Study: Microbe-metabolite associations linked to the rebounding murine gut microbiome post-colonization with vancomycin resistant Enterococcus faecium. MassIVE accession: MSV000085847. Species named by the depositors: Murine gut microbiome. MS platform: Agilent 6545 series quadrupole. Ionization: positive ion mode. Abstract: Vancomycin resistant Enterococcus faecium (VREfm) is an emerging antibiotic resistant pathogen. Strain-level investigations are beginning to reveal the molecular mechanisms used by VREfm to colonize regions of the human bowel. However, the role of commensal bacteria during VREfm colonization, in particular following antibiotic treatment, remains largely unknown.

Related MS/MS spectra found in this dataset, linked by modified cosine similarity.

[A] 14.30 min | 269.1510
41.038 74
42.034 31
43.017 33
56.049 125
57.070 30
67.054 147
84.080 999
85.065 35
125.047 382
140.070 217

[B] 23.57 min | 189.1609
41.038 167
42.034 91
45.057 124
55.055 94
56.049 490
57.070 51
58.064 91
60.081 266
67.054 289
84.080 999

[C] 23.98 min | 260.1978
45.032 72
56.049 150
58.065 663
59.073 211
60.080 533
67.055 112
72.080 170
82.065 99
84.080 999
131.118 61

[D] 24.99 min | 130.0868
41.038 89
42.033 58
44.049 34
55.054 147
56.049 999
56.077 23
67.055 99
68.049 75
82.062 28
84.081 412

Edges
A - B: 79.990 (+C4O2)
B - D: 59.074 (+C3H9N)
C - B: 71.037 (+C3H5NO)

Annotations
B: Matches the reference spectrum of Nepsilon,nepsilon,nepsilon-trimethyllysine. Formula C9H20N2O2, ion [M+H]+, structure C[N+](C)(C)CCCCC(N)C(=O)[O-]. Compound class: Organic acids and derivatives / Carboxylic acids and derivatives.
A: Peaks explained: 140.070 C7H10NO2+, 84.080 C5H10N+, 67.054 C5H7+. Likely formula C13H20N2O4 ([M+H]+, ion C13H21N2O4+). Likely class: Carboxylic acids and derivatives. (p = 0.79)
D: Likely formula C6H11NO2 ([M+H]+, ion C6H12NO2+). Likely class: Carboxylic acids and derivatives.
C: The ion is C12H26N3O3+. Likely class: Carboxylic acids and derivatives.
